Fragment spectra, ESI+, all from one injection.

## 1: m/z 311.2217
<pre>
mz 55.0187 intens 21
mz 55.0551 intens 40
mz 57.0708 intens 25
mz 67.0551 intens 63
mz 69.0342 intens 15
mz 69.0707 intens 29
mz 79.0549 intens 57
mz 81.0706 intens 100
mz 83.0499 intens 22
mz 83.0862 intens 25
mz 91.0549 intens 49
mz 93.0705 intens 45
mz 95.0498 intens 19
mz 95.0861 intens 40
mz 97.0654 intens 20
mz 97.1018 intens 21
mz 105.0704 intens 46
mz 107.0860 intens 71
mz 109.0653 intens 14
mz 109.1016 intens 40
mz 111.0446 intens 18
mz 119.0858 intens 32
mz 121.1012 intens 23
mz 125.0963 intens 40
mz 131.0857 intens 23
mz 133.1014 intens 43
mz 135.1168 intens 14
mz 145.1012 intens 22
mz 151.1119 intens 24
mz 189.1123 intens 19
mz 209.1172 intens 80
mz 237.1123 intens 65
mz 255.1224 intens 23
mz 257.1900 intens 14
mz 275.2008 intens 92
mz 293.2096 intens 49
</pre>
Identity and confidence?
Assigned ions: 275.2008 C18H27O2+, 81.0706 C6H9+. Precursor ion composition C18H31O4+; no structure assigned. Energy setting: 27.5.

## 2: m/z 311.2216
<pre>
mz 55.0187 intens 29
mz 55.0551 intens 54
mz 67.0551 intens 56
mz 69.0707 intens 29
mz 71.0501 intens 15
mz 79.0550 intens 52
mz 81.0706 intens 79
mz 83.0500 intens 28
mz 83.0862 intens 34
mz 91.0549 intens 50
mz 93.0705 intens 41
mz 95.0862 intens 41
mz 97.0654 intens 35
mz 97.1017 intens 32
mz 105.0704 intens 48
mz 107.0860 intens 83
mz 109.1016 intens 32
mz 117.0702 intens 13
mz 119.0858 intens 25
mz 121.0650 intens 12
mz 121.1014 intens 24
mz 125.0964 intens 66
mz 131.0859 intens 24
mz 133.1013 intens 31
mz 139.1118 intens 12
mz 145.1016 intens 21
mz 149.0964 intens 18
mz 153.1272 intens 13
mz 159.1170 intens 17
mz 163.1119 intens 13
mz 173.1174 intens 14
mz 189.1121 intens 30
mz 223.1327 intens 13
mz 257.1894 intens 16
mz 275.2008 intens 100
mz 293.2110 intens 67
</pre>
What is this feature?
Assigned ions: 275.2008 C18H27O2+, 107.0860 C8H11+. The ion is C18H31O4+. Class: Fatty Acyls. Energy setting: 27.5.

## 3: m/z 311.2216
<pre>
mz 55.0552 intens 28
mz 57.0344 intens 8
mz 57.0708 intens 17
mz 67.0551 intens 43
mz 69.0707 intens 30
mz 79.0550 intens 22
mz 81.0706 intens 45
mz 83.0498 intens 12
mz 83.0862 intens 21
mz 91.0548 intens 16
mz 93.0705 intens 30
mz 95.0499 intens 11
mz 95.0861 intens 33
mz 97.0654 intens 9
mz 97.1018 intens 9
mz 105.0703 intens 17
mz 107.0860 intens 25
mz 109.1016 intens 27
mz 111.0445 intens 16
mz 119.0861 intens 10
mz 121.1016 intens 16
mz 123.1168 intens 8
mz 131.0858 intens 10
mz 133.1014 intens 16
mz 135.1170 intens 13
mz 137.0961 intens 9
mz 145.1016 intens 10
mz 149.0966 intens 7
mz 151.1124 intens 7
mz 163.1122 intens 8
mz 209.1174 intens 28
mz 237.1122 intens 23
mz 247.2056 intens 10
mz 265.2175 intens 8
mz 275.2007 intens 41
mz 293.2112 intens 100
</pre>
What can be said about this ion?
Assigned ions: 293.2112 C18H29O3+, 275.2007 C18H27O2+, 81.0706 C6H9+, 67.0551 C5H7+. The ion is C18H31O4+. Energy setting: 27.5.

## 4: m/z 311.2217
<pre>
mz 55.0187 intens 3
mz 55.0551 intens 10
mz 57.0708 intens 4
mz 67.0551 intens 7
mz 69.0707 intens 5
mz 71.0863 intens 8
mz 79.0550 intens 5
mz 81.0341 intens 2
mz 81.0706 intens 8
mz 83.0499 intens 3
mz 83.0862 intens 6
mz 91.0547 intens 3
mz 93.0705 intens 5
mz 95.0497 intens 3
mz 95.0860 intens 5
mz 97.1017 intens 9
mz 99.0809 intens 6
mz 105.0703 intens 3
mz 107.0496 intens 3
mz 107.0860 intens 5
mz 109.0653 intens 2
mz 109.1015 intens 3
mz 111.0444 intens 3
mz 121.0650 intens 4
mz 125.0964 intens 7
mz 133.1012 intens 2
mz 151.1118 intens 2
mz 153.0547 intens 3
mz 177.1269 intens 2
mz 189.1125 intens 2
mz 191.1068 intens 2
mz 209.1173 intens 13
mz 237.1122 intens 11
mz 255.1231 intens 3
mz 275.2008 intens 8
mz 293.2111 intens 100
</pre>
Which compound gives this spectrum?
Peaks explained: 293.2111 C18H29O3+, 209.1173 C12H17O3+, 97.1017 C7H13+, 55.0551 C4H7+. C18H31O4+; most likely C18H30O4 as [M+H]+. No structure assigned. Energy setting: 27.5.

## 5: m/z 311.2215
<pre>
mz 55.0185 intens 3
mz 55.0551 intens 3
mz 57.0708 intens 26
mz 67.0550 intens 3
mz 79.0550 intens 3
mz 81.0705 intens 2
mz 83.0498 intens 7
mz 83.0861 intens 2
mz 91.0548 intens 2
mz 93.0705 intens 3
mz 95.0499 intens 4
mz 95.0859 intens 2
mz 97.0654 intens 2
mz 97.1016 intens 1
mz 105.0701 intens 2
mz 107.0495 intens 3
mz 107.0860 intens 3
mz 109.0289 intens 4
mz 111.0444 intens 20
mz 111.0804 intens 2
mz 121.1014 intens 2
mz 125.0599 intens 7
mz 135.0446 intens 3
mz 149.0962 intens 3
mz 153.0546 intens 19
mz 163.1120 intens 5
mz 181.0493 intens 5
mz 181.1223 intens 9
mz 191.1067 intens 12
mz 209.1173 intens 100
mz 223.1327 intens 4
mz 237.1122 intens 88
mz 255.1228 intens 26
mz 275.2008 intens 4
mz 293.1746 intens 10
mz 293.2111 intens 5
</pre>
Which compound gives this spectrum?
Fragments: 209.1173 C12H17O3+, 181.1223 C11H17O2+, 153.0546 C8H9O3+, 125.0599 C7H9O2+, 111.0444 C6H7O2+, 57.0708 C4H9+. The ion is C18H31O4+. Energy setting: 27.5.

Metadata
Organism listed for the study: Sedum alfredii
MS platform: Q Exactive
Study: Reference metabolome of Sedum alfredii, several tissues, redundant spectra removed
